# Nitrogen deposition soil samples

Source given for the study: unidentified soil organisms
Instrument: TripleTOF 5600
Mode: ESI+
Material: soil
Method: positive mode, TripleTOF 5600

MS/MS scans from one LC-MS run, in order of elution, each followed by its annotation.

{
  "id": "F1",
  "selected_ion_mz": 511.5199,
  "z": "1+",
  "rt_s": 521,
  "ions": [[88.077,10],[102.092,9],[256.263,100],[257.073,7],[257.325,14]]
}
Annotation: Composition C32H67N2O2+; not identified further. Class: Fatty Acyls. Estimated probability 1.00.
Peak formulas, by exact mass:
- 88.077 C4H10NO+
- 102.092 C5H12NO+
- 256.263 C16H34NO+

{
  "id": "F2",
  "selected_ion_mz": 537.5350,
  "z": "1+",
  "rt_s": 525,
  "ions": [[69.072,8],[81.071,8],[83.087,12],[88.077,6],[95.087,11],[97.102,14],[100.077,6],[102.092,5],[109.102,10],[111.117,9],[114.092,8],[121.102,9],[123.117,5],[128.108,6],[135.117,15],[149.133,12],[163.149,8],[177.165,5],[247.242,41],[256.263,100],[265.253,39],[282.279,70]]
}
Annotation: Composition C34H69N2O2+; not identified further. Estimated probability 0.96.
Peak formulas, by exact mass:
- 81.071 C6H9+
- 83.087 C6H11+
- 88.077 C4H10NO+
- 95.087 C7H11+
- 97.102 C7H13+
- 100.077 C5H10NO+
- 102.092 C5H12NO+
- 109.102 C8H13+
- 111.117 C8H15+
- 114.092 C6H12NO+
- 121.102 C9H13+
- 123.117 C9H15+
- 128.108 C7H14NO+
- 135.117 C10H15+
- 149.133 C11H17+
- 163.149 C12H19+
- 177.165 C13H21+
- 247.242 C18H31+
- 256.263 C16H34NO+
- 265.253 C18H33O+
- 282.279 C18H36NO+

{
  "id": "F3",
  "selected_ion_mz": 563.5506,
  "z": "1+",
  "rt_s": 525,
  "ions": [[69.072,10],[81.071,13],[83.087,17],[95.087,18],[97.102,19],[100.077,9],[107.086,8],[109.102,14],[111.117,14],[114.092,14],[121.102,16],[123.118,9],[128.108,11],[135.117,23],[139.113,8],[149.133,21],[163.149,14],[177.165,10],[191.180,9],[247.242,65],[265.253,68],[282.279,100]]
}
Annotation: Composition C36H71N2O2+; not identified further. Estimated probability 1.00.
Peak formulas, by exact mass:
- 81.071 C6H9+
- 83.087 C6H11+
- 95.087 C7H11+
- 97.102 C7H13+
- 100.077 C5H10NO+
- 107.086 C8H11+
- 109.102 C8H13+
- 111.117 C8H15+
- 114.092 C6H12NO+
- 121.102 C9H13+
- 123.118 C9H15+
- 128.108 C7H14NO+
- 135.117 C10H15+
- 139.113 C9H15O+
- 149.133 C11H17+
- 163.149 C12H19+
- 177.165 C13H21+
- 191.180 C14H23+
- 247.242 C18H31+
- 265.253 C18H33O+
- 282.279 C18H36NO+

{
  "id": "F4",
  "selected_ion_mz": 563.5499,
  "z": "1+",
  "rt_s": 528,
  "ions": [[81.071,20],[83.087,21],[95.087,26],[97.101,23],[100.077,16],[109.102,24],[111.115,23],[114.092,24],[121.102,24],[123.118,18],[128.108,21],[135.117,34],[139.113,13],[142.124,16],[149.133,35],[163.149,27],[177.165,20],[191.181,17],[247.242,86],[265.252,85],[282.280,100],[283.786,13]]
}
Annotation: Composition C36H71N2O2+; not identified further. Class: Fatty Acyls. Estimated probability 1.00.
Peak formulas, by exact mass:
- 81.071 C6H9+
- 83.087 C6H11+
- 95.087 C7H11+
- 97.101 C7H13+
- 100.077 C5H10NO+
- 109.102 C8H13+
- 114.092 C6H12NO+
- 121.102 C9H13+
- 123.118 C9H15+
- 128.108 C7H14NO+
- 135.117 C10H15+
- 139.113 C9H15O+
- 142.124 C8H16NO+
- 149.133 C11H17+
- 163.149 C12H19+
- 177.165 C13H21+
- 191.181 C14H23+
- 247.242 C18H31+
- 265.252 C18H33O+
- 282.280 C18H36NO+

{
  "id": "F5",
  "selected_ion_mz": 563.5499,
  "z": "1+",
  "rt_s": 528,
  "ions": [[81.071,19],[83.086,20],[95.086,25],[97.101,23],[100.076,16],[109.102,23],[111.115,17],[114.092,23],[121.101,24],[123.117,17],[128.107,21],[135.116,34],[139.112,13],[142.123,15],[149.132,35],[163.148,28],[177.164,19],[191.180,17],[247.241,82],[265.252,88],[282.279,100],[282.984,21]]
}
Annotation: Composition C36H71N2O2+; not identified further. Estimated probability 1.00.
Peak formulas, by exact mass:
- 81.071 C6H9+
- 83.086 C6H11+
- 95.086 C7H11+
- 97.101 C7H13+
- 100.076 C5H10NO+
- 109.102 C8H13+
- 114.092 C6H12NO+
- 121.101 C9H13+
- 123.117 C9H15+
- 128.107 C7H14NO+
- 135.116 C10H15+
- 139.112 C9H15O+
- 142.123 C8H16NO+
- 149.132 C11H17+
- 163.148 C12H19+
- 177.164 C13H21+
- 191.180 C14H23+
- 247.241 C18H31+
- 265.252 C18H33O+
- 282.279 C18H36NO+

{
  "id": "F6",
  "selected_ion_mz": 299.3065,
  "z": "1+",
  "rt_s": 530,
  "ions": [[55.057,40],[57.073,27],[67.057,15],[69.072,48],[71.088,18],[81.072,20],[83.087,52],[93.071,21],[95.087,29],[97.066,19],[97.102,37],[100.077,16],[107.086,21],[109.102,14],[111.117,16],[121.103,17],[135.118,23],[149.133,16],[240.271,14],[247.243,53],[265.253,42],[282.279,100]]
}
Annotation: Likely formula C18H38N2O ([M+H]+, ion C18H39N2O+). Estimated probability 0.92.
Peak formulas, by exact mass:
- 83.087 C6H11+
- 93.071 C7H9+
- 95.087 C7H11+
- 97.066 C6H9O+
- 97.102 C7H13+
- 100.077 C5H10NO+
- 107.086 C8H11+
- 109.102 C8H13+
- 111.117 C8H15+
- 121.103 C9H13+
- 135.118 C10H15+
- 149.133 C11H17+
- 240.271 C16H34N+
- 282.279 C18H36NO+

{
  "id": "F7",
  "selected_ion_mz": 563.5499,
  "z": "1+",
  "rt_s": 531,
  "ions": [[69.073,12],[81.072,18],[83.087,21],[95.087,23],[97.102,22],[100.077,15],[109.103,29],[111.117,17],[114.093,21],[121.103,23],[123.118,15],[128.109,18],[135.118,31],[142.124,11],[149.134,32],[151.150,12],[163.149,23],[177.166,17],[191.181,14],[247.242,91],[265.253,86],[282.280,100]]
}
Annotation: Composition C36H71N2O2+; not identified further. Class: Fatty Acyls. Estimated probability 1.00.
Peak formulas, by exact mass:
- 95.087 C7H11+
- 97.102 C7H13+
- 100.077 C5H10NO+
- 109.103 C8H13+
- 111.117 C8H15+
- 114.093 C6H12NO+
- 121.103 C9H13+
- 123.118 C9H15+
- 128.109 C7H14NO+
- 135.118 C10H15+
- 142.124 C8H16NO+
- 149.134 C11H17+
- 151.150 C11H19+
- 163.149 C12H19+
- 177.166 C13H21+
- 191.181 C14H23+
- 247.242 C18H31+
- 265.253 C18H33O+
- 282.280 C18H36NO+

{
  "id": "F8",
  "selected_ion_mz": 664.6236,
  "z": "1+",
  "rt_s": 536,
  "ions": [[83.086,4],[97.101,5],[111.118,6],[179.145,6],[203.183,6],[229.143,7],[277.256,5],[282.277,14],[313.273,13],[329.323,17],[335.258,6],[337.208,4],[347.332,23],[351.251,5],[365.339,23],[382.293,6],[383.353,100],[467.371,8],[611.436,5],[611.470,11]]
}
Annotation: Composition C42H82NO4+; not identified further. Another ion of the same compound would help confirm this. Estimated probability 0.92.
Peak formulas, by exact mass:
- 83.086 C6H11+
- 97.101 C7H13+
- 111.118 C8H15+
- 179.145 C12H19O+
- 229.143 C12H21O4+
- 313.273 C19H37O3+
- 329.323 C24H41+
- 335.258 C21H35O3+
- 347.332 C24H43O+
- 351.251 C21H35O4+
- 365.339 C24H45O2+
- 382.293 C22H40NO4+
- 383.353 C24H47O3+

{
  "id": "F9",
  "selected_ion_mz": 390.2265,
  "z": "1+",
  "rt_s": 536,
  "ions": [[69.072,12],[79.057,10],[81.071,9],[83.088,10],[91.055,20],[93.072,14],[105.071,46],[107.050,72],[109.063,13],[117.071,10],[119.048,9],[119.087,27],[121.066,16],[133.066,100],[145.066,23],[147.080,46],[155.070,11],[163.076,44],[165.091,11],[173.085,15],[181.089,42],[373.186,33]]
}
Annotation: Composition C22H32NO5+; not identified further. Estimated probability 0.99.
Peak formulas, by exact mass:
- 81.071 C6H9+
- 91.055 C7H7+
- 105.071 C8H9+
- 107.050 C7H7O+
- 117.071 C9H9+
- 119.048 C8H7O+
- 119.087 C9H11+
- 121.066 C8H9O+
- 133.066 C9H9O+
- 145.066 C10H9O+
- 147.080 C10H11O+
- 155.070 C8H11O3+
- 163.076 C10H11O2+
- 165.091 C10H13O2+

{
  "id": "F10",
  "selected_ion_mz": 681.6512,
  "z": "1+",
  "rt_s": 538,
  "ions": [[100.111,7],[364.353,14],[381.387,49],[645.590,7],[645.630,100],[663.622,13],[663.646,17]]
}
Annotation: Likely formula C42H84N2O4 ([M+H]+, ion C42H85N2O4+). Estimated probability 0.96.
Peak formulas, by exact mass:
- 100.111 C6H14N+
- 381.387 C24H49N2O+
- 645.630 C42H81N2O2+
- 663.646 C42H83N2O3+
Candidates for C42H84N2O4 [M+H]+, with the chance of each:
- CCCCCCC(O)CCCCCCCCCCC(=O)NCCCCCCNC(=O)CCCCCCCCCCC(O)CCCCCC, p=0.46
- CCCCCCCCC(O)CCCCCCCCC(=O)NCCCCCCNC(=O)CCCCCCCCC(O)CCCCCCCC, p=0.05
- not listed, p=0.49

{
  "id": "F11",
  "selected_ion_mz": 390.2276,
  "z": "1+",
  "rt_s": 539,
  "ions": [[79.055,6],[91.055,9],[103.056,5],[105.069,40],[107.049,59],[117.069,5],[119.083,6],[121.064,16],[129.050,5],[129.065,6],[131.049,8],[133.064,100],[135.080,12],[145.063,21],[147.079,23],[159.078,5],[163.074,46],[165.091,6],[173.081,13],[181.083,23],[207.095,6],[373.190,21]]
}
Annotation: Composition C22H32NO5+; not identified further. Estimated probability 0.99.
Peak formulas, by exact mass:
- 79.055 C6H7+
- 91.055 C7H7+
- 103.056 C8H7+
- 105.069 C8H9+
- 107.049 C7H7O+
- 117.069 C9H9+
- 121.064 C8H9O+
- 131.049 C9H7O+
- 133.064 C9H9O+
- 135.080 C9H11O+
- 165.091 C10H13O2+
- 173.081 C8H13O4+

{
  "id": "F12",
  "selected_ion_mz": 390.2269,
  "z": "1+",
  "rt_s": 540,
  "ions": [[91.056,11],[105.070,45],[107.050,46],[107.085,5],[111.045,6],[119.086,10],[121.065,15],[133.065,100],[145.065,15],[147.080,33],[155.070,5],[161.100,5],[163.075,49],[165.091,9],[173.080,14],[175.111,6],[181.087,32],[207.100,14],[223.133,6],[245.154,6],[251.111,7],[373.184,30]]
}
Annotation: Composition C22H32NO5+; not identified further. Estimated probability 0.99.
Peak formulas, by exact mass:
- 91.056 C7H7+
- 105.070 C8H9+
- 107.050 C7H7O+
- 107.085 C8H11+
- 111.045 C6H7O2+
- 119.086 C9H11+
- 121.065 C8H9O+
- 133.065 C9H9O+
- 145.065 C10H9O+
- 147.080 C10H11O+
- 155.070 C8H11O3+
- 163.075 C10H11O2+
- 165.091 C10H13O2+
- 173.080 C8H13O4+
- 175.111 C12H15O+
- 181.087 C10H13O3+
- 223.133 C13H19O3+
- 245.154 C16H21O2+

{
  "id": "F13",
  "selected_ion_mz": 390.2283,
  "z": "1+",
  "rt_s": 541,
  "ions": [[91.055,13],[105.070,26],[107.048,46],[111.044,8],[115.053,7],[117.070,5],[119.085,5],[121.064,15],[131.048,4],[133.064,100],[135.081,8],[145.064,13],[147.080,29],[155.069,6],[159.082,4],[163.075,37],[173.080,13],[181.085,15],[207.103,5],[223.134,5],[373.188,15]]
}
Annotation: Composition C22H32NO5+; not identified further. Estimated probability 0.99.
Peak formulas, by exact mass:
- 91.055 C7H7+
- 105.070 C8H9+
- 107.048 C7H7O+
- 111.044 C6H7O2+
- 115.053 C9H7+
- 117.070 C9H9+
- 119.085 C9H11+
- 121.064 C8H9O+
- 131.048 C9H7O+
- 133.064 C9H9O+
- 135.081 C9H11O+
- 145.064 C10H9O+
- 147.080 C10H11O+
- 155.069 C8H11O3+
- 159.082 C11H11O+
- 163.075 C10H11O2+
- 181.085 C10H13O3+
- 207.103 C12H15O3+
- 223.134 C13H19O3+

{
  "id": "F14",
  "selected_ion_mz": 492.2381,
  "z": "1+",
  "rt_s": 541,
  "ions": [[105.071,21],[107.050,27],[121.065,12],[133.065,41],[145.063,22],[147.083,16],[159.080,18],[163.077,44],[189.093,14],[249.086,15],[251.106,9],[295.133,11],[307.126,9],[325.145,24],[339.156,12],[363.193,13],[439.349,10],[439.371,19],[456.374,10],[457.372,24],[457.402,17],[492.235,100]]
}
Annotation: Likely formula C29H30O6 ([M+NH4]+, ion C29H34NO6+). Estimated probability 0.95.
Peak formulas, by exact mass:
- 105.071 C8H9+
- 107.050 C7H7O+
- 121.065 C8H9O+
- 133.065 C9H9O+
- 159.080 C11H11O+
- 163.077 C10H11O2+
- 189.093 C12H13O2+
- 251.106 C17H15O2+
- 295.133 C19H19O3+
- 325.145 C20H21O4+
- 492.235 C29H34NO6+ (precursor)

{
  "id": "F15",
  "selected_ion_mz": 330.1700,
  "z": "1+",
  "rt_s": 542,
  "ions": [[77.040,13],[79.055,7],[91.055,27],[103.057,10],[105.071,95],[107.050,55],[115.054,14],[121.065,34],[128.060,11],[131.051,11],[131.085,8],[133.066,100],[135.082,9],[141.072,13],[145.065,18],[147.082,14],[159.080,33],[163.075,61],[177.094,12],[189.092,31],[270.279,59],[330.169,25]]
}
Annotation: Composition C19H24NO4+; not identified further. Class: Benzene and substituted derivatives. Estimated probability 1.00.
Peak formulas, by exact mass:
- 77.040 C6H5+
- 79.055 C6H7+
- 91.055 C7H7+
- 105.071 C8H9+
- 107.050 C7H7O+
- 115.054 C9H7+
- 121.065 C8H9O+
- 131.051 C9H7O+
- 131.085 C10H11+
- 133.066 C9H9O+
- 135.082 C9H11O+
- 145.065 C10H9O+
- 147.082 C10H11O+
- 159.080 C11H11O+
- 163.075 C10H11O2+
- 189.092 C12H13O2+
- 330.169 C19H24NO4+ (precursor)

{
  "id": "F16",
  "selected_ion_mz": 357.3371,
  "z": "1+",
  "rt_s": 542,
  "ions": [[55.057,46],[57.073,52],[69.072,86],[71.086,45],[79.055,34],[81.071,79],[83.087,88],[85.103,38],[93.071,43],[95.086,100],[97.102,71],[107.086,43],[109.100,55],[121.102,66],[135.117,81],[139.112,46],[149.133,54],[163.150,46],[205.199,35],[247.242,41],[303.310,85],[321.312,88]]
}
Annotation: Likely formula C22H44O3 ([M+H]+, ion C22H45O3+). Estimated probability 0.98.
Peak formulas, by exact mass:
- 71.086 C5H11+
- 79.055 C6H7+
- 81.071 C6H9+
- 93.071 C7H9+
- 95.086 C7H11+
- 97.102 C7H13+
- 107.086 C8H11+
- 109.100 C8H13+
- 121.102 C9H13+
- 135.117 C10H15+
- 139.112 C9H15O+
- 149.133 C11H17+
- 163.150 C12H19+

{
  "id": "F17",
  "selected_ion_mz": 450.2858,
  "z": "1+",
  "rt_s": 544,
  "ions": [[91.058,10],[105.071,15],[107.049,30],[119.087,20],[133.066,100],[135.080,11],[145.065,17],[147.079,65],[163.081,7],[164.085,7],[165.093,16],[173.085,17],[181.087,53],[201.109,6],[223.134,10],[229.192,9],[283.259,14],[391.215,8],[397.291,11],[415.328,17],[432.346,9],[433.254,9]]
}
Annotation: Likely formula C25H36O6 ([M+NH4]+, ion C25H40NO6+). Estimated probability 0.96.
Peak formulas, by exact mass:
- 105.071 C8H9+
- 107.049 C7H7O+
- 119.087 C9H11+
- 133.066 C9H9O+
- 135.080 C9H11O+
- 145.065 C10H9O+
- 165.093 C10H13O2+
- 181.087 C10H13O3+
- 223.134 C13H19O3+
- 391.215 C22H31O6+

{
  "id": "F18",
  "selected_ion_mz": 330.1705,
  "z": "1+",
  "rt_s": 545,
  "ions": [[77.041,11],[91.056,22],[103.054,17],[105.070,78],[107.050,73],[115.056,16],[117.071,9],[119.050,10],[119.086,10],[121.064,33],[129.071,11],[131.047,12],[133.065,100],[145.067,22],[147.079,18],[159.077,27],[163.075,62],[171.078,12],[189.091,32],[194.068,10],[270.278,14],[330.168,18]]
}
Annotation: Composition C19H24NO4+; not identified further. Estimated probability 1.00.
Peak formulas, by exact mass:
- 103.054 C8H7+
- 105.070 C8H9+
- 107.050 C7H7O+
- 115.056 C9H7+
- 117.071 C9H9+
- 119.050 C8H7O+
- 119.086 C9H11+
- 121.064 C8H9O+
- 129.071 C10H9+
- 133.065 C9H9O+
- 163.075 C10H11O2+
- 189.091 C12H13O2+
- 330.168 C19H24NO4+ (precursor)

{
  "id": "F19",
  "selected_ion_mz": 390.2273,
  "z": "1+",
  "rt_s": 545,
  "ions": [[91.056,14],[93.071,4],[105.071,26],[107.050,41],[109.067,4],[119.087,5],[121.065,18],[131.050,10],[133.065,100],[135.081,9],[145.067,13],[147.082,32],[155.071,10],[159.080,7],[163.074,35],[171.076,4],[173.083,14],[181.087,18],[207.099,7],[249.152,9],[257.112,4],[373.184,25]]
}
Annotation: Composition C22H32NO5+; not identified further. Estimated probability 0.99.
Peak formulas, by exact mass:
- 91.056 C7H7+
- 93.071 C7H9+
- 105.071 C8H9+
- 107.050 C7H7O+
- 119.087 C9H11+
- 121.065 C8H9O+
- 131.050 C9H7O+
- 133.065 C9H9O+
- 135.081 C9H11O+
- 147.082 C10H11O+
- 155.071 C8H11O3+
- 159.080 C11H11O+
- 163.074 C10H11O2+
- 173.083 C8H13O4+
- 181.087 C10H13O3+
- 249.152 C15H21O3+

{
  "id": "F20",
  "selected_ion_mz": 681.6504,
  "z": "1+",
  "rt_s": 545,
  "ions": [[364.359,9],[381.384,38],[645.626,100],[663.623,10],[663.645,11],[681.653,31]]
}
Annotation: Likely formula C42H84N2O4 ([M+H]+, ion C42H85N2O4+). Class: Fatty Acyls. Estimated probability 0.97.
Peak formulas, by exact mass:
- 364.359 C24H46NO+
- 381.384 C24H49N2O+
- 645.626 C42H81N2O2+
- 663.645 C42H83N2O3+
- 681.653 C42H85N2O4+ (precursor)
Candidates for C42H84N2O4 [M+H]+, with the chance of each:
- CCCCCCC(O)CCCCCCCCCCC(=O)NCCCCCCNC(=O)CCCCCCCCCCC(O)CCCCCC, p=0.46
- CCCCCCCCC(O)CCCCCCCCC(=O)NCCCCCCNC(=O)CCCCCCCCC(O)CCCCCCCC, p=0.05
- not listed, p=0.49

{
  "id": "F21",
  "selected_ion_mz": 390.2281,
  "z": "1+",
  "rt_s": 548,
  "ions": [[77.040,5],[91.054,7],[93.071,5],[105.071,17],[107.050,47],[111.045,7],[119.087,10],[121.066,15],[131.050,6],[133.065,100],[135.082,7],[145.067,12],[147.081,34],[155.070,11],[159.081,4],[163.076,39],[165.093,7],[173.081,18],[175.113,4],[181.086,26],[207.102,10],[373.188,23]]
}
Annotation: Composition C22H32NO5+; not identified further. Estimated probability 0.99.
Peak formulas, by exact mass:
- 77.040 C6H5+
- 91.054 C7H7+
- 93.071 C7H9+
- 105.071 C8H9+
- 107.050 C7H7O+
- 111.045 C6H7O2+
- 119.087 C9H11+
- 121.066 C8H9O+
- 131.050 C9H7O+
- 133.065 C9H9O+
- 135.082 C9H11O+
- 147.081 C10H11O+
- 155.070 C8H11O3+
- 159.081 C11H11O+
- 163.076 C10H11O2+
- 165.093 C10H13O2+
- 173.081 C8H13O4+
- 175.113 C12H15O+
- 181.086 C10H13O3+
- 207.102 C12H15O3+

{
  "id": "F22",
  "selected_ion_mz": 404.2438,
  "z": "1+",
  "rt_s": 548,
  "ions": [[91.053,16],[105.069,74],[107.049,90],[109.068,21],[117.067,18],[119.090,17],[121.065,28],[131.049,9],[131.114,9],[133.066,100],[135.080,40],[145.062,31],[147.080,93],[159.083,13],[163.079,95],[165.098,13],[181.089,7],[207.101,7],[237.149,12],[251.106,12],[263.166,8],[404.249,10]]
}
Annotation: Composition C23H34NO5+; not identified further. Estimated probability 0.98.
Peak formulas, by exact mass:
- 91.053 C7H7+
- 105.069 C8H9+
- 107.049 C7H7O+
- 121.065 C8H9O+
- 131.049 C9H7O+
- 133.066 C9H9O+
- 135.080 C9H11O+
- 147.080 C10H11O+
- 207.101 C12H15O3+
- 237.149 C14H21O3+
- 263.166 C16H23O3+

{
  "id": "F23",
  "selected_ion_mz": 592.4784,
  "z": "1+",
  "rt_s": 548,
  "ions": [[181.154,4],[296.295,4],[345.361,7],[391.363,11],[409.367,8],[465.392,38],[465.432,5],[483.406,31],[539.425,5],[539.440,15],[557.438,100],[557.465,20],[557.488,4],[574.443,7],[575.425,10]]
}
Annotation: Composition C32H66NO8+; not identified further. Estimated probability 0.97.
Peak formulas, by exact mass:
- 296.295 C19H38NO+
- 465.392 C29H53O4+
- 465.432 C30H57O3+
- 483.406 C29H55O5+
- 557.438 C32H61O7+

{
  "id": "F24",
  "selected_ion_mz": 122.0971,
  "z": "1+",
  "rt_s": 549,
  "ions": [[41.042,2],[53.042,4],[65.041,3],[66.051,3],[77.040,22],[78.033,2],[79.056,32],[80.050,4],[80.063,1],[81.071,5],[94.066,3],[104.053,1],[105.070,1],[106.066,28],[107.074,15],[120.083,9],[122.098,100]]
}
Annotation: Likely formula C8H11N ([M+H]+, ion C8H12N+). Estimated probability 0.99.
Peak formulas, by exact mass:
- 77.040 C6H5+
- 78.033 C5H4N+
- 79.056 C6H7+
- 80.050 C5H6N+
- 81.071 C6H9+
- 94.066 C6H8N+
- 105.070 C8H9+
- 106.066 C7H8N+
- 122.098 C8H12N+ (precursor)
Candidates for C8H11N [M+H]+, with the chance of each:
- 2,4,6-Trimethylpyridine, Cc1cc(C)nc(C)c1, p=0.28
- 2,3,6-trimethylpyridine, Cc1ccc(C)c(C)n1, p=0.06
- 2,3,5-Trimethylpyridine, Cc1cnc(C)c(C)c1, p=0.04
- not listed, p=0.62

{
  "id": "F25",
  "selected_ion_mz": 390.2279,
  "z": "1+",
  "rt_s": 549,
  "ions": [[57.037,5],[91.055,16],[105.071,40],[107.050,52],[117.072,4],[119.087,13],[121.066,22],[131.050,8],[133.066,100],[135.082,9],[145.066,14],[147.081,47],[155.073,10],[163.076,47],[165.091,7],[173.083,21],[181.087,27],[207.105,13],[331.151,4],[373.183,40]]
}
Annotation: Composition C22H32NO5+; not identified further. Estimated probability 0.99.
Peak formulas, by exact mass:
- 91.055 C7H7+
- 105.071 C8H9+
- 107.050 C7H7O+
- 117.072 C9H9+
- 119.087 C9H11+
- 121.066 C8H9O+
- 131.050 C9H7O+
- 133.066 C9H9O+
- 145.066 C10H9O+
- 147.081 C10H11O+
- 163.076 C10H11O2+
- 165.091 C10H13O2+
- 181.087 C10H13O3+
